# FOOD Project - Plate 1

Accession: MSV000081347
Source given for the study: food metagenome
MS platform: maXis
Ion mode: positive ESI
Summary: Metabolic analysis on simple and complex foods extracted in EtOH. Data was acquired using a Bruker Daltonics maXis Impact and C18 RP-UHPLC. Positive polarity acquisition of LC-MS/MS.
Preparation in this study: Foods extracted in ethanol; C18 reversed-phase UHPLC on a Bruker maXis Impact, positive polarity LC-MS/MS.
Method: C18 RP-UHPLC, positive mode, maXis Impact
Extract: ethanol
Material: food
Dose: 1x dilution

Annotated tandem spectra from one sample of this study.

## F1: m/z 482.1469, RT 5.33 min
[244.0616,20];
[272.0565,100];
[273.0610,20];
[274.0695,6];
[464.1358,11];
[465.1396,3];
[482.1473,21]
Likely formula C25H23NO9 ([M+H]+, ion C25H24NO9+).

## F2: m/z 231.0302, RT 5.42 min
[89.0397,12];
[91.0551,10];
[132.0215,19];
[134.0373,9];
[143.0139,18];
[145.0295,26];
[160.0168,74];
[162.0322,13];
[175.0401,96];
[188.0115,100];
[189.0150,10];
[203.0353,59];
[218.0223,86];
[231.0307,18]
Ion formula C12H7O5+; adduct and structure open.

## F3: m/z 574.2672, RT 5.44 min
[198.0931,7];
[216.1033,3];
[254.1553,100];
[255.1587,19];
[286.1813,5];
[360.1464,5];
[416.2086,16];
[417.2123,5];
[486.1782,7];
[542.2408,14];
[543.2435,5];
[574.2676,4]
Unassigned.

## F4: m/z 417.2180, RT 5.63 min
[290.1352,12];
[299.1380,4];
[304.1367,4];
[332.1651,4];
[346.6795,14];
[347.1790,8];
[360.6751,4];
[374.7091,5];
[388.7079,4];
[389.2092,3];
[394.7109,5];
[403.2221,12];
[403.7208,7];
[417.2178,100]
Unassigned.

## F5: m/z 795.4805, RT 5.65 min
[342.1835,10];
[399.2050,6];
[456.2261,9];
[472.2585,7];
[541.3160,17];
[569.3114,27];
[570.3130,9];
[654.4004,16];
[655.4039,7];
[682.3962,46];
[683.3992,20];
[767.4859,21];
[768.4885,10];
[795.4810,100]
Peaks explained: 767.4859 C40H63N8O7+, 456.2261 C23H30N5O5+, 342.1835 C19H24N3O3+. Likely formula C41H62N8O8 ([M+H]+, ion C41H63N8O8+).
Structure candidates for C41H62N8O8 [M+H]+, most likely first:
- 0.20 CC(C)CC1N=C(O)C(CC(C)C)N=C(O)C(CC(C)C)N=C(O)CN=C(O)CN=C(O)C(Cc2ccccc2)N=C(O)C2CCCN2C(=O)C2CCCN2C1=O
- 0.05 CCC(C)C1N=C(O)C(CC(C)C)N=C(O)C(CC(C)C)N=C(O)CN=C(O)CN=C(O)C(Cc2ccccc2)N=C(O)C2CCCN2C(=O)C2CCCN2C1=O (in silico)
- 0.05 CCC(C)C1N=C(O)C(CC(C)C)N=C(O)CN=C(O)CN=C(O)C(Cc2ccccc2)N=C(O)C2CCCN2C(=O)C2CCCN2C(=O)C(CC(C)C)N=C1O (in silico)
- 0.03 CCC(C)C1N=C(O)CN=C(O)CN=C(O)C(Cc2ccccc2)N=C(O)C2CCCN2C(=O)C2CCCN2C(=O)C(CC(C)C)N=C(O)C(CC(C)C)N=C1O (in silico)
- 0.67 not listed

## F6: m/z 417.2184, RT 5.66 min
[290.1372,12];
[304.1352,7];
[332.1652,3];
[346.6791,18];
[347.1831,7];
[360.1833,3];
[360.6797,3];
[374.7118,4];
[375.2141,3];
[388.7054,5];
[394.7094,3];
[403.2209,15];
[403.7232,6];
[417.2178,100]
Not annotated.

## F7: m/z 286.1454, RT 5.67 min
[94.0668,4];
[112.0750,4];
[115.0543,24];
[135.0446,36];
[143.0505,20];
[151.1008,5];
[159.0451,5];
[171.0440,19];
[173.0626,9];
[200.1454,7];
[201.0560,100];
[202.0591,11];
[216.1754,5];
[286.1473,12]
Assigned ions: 201.0560 C12H9O3+, 143.0505 C10H7O+, 135.0446 C8H7O2+, 115.0543 C9H7+. C17H19NO3, seen as [M+H]+. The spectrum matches Piperine, O=C(C=CC=Cc1ccc2c(c1)OCO2)N1CCCCC1 (MSI level 2).

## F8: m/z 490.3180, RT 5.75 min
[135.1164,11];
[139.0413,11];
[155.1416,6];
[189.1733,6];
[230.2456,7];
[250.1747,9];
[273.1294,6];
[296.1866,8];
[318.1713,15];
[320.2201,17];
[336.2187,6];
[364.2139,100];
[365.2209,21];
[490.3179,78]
Unknown.

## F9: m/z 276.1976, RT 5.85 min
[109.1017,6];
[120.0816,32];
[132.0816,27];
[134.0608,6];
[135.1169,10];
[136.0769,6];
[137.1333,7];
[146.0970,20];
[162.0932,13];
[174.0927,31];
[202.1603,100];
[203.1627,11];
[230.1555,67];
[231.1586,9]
Ion formula C17H26NO2+; adduct and structure open.

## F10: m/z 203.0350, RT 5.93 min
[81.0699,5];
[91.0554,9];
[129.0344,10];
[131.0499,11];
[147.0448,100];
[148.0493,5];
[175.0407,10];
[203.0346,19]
Assigned ions: 175.0407 C10H7O3+, 147.0448 C9H7O2+, 131.0499 C9H7O+, 129.0344 C9H5O+. Ion formula C11H7O4+; adduct and structure open. Likely class: Coumarins and derivatives.

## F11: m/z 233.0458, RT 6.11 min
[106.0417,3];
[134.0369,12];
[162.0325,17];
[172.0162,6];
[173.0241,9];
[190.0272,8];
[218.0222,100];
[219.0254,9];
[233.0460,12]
Ion formula C12H9O5+; adduct and structure open.

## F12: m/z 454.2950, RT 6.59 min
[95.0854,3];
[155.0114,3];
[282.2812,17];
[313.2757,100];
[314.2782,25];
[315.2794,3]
Peaks explained: 313.2757 C19H37O3+, 282.2812 C18H36NO+. Level 3: LPE 16:0 | C21H44NO7P | [M+H]+.

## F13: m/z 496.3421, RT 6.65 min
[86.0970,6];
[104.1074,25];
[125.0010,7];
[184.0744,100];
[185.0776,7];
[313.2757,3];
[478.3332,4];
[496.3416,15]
Fragment formulas: 184.0744 C5H15NO4P+, 125.0010 C2H6O4P+, 104.1074 C5H14NO+. lysophosphatidylcholine; LPC 16:0; C24H50NO7P; [M+H]+. The spectrum gives chain length, not branching or attachment site.

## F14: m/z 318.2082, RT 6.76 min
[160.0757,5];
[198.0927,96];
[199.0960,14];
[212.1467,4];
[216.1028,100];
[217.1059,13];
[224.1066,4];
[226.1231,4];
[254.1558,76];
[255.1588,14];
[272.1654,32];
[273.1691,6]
Fragment formulas: 272.1654 C17H22NO2+, 254.1558 C17H20NO+, 216.1028 C13H14NO2+, 160.0757 C10H10NO+. Ion formula C19H28NO3+; adduct and structure open.

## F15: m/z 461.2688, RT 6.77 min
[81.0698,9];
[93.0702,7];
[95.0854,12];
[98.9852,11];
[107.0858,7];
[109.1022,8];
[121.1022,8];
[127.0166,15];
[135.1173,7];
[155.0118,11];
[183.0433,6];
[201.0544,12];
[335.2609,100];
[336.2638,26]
Likely formula C23H41O7P ([M+H]+, ion C23H42O7P+).
Structure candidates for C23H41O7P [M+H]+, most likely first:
- 0.44 CCC=CCC=CCC=CCCCCCCCC(=O)OCC(O)COP(=O)(O)OCC
- 0.04 CCC=CCC=CCC=CCCCCCCCC(=O)OC(CO)COP(=O)(O)OCC (in silico)
- 0.52 not listed

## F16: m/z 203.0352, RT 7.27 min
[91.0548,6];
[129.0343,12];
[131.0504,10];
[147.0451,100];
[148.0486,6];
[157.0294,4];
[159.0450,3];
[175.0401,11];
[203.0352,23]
Ion formula C11H7O4+; adduct and structure open.

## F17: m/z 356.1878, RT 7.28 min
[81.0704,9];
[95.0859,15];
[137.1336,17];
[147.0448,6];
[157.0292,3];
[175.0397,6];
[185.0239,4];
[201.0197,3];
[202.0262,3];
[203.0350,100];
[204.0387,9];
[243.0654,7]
Peaks explained: 203.0350 C11H7O4+, 137.1336 C10H17+. C21H22O4, [M+NH4]+: 8-geranyloxypsoralen or an isomer (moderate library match). CC(C)=CCCC(C)=CCOc1c2occc2cc2ccc(=O)oc12

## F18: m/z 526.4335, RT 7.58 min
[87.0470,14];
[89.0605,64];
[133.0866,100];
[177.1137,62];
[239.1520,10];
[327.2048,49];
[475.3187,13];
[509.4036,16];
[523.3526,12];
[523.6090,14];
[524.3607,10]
Likely formula C27H56O8 ([M+NH4]+, ion C27H60NO8+).
Structure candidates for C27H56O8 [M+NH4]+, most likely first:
- 0.19 CCCCCCCCCCCCCOCCOCCOCCOCCOCCOCCOCCO
- 0.10 CCCCCCCCCCCC(C)OCCOCCOCCOCCOCCOCCOCCO (in silico)
- 0.71 not listed

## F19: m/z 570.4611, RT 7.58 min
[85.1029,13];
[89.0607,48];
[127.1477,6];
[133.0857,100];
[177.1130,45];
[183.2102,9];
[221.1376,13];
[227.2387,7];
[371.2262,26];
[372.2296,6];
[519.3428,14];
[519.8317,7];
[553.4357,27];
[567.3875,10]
Peaks explained: 177.1130 C8H17O4+, 133.0857 C6H13O3+, 89.0607 C4H9O2+. Likely formula C29H60O9 ([M+NH4]+, ion C29H64NO9+). Likely class: Organooxygen compounds.
Structure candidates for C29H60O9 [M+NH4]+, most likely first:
- 0.26 CCCCCCCCCCCC(C)OCCOCCOCCOCCOCCOCCOCCOCCO
- 0.14 CCCCCCCCCCCCCOCCOCCOCCOCCOCCOCCOCCOCCO
- 0.04 CCCCCCCCCCC(CC)OCCOCCOCCOCCOCCOCCOCCOCCO (in silico)
- 0.03 CCCCCCC(CCCCCC)OCCOCCOCCOCCOCCOCCOCCOCCO (in silico)
- 0.53 not listed

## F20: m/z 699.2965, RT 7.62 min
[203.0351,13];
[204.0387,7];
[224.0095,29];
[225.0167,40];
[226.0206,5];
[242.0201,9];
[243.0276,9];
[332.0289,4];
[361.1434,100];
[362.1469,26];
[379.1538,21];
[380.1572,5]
Ion formula C42H44NaO8+; adduct and structure open. Likely class: Prenol lipids.

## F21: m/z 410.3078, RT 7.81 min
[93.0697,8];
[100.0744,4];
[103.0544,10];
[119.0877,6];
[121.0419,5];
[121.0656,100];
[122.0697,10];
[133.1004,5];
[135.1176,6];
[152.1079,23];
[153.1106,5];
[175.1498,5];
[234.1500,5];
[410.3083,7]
Fragments: 152.1079 C9H14NO+, 121.0656 C8H9O+, 103.0544 C8H7+, 93.0697 C7H9+. Likely formula C27H39NO2 ([M+H]+, ion C27H40NO2+).

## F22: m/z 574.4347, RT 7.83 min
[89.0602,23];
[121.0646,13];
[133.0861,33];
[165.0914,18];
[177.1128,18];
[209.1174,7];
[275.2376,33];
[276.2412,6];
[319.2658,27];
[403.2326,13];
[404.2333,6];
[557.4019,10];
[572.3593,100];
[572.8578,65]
Not annotated.

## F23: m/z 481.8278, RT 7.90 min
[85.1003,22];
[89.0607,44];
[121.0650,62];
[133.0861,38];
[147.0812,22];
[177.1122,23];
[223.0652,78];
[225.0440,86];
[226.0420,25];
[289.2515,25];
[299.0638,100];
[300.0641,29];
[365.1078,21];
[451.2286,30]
No annotation.

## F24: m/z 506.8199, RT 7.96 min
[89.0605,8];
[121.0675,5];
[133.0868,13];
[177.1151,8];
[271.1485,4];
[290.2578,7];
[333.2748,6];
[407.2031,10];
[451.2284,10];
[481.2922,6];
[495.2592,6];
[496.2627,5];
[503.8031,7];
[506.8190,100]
Not annotated.

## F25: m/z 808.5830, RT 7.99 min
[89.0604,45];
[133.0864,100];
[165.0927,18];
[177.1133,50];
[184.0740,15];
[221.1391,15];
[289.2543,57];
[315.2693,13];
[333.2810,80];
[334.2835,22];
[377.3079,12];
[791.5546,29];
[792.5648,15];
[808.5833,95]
Likely formula C42H78O13 ([M+NH4]+, ion C42H82NO13+).

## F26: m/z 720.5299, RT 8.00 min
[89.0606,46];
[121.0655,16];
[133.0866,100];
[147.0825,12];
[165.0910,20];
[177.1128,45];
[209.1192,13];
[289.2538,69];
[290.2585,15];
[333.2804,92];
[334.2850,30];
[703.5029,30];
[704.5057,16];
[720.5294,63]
Assigned ions: 703.5029 C38H71O11+, 333.2804 C22H37O2+, 289.2538 C20H33O+, 209.1192 C12H17O3+, 165.0910 C10H13O2+, 121.0655 C8H9O+. Likely formula C38H70O11 ([M+NH4]+, ion C38H74NO11+).
Structure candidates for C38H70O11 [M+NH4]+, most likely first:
- 0.15 CCCCCCCCCCCCc1ccc(OCCOCCOCCOCCOCCOCCOCCOCCOCCOCCO)cc1 (in silico)
- 0.85 not listed

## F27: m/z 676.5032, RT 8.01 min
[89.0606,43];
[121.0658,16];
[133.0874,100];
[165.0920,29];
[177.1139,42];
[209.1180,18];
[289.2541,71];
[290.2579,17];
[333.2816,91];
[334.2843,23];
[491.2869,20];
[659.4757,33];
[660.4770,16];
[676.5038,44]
Fragment formulas: 659.4757 C36H67O10+, 333.2816 C22H37O2+, 289.2541 C20H33O+, 165.0920 C10H13O2+. Level 3: related to the [M+NH4]+ ion of Nonoxynol-9, CCCCCCCCCc1ccc(OCCOCCOCCOCCOCCOCCOCCOCCOCCO)cc1, with +C3H6 (+42.0470 Da). Ion C36H70NO10+, neutral C36H66O10. The formula is firmer than the structure.

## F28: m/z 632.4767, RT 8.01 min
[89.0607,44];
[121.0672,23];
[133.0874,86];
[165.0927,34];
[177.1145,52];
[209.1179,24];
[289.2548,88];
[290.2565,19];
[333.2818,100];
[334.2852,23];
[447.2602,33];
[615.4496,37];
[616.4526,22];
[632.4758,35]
Fragment formulas: 615.4496 C34H63O9+, 333.2818 C22H37O2+, 289.2548 C20H33O+. Ion formula C34H66NO9+; adduct and structure open.

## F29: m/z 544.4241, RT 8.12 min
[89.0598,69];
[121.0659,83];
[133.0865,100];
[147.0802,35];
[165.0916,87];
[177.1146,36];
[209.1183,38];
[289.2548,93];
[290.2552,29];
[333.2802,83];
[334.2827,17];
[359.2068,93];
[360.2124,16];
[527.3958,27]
Peaks explained: 359.2068 C18H31O7+, 289.2548 C20H33O+. Ion formula C30H58NO7+; adduct and structure open.

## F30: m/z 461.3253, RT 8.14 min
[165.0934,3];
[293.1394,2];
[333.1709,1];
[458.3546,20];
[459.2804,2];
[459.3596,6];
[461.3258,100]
Not annotated.

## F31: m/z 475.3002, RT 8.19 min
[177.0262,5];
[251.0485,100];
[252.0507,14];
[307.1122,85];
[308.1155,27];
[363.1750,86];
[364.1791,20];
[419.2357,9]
Likely formula C28H43O4P ([M+H]+, ion C28H44O4P+).
Structure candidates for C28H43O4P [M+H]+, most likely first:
- 0.30 bis(2,4-ditert-butylphenyl) hydrogen phosphate, CC(C)(C)c1ccc(OP(=O)(O)Oc2ccc(C(C)(C)C)cc2C(C)(C)C)c(C(C)(C)C)c1
- 0.07 bis(2,6-ditert-butylphenyl) hydrogen phosphate, CC(C)(C)c1cccc(C(C)(C)C)c1OP(=O)(O)Oc1c(C(C)(C)C)cccc1C(C)(C)C
- 0.04 CC(C)(C)CC(C)(C)c1ccc(OP(=O)(O)Oc2ccc(C(C)(C)CC(C)(C)C)cc2)cc1
- 0.03 bis(3,5-ditert-butylphenyl) hydrogen phosphate, CC(C)(C)c1cc(OP(=O)(O)Oc2cc(C(C)(C)C)cc(C(C)(C)C)c2)cc(C(C)(C)C)c1
- 0.56 not listed

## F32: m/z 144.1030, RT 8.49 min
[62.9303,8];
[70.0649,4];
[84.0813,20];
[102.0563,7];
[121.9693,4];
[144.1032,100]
Fragments: 102.0563 C4H8NO2+, 84.0813 C5H10N+, 70.0649 C4H8N+. Ion formula C7H14NO2+; adduct and structure open.
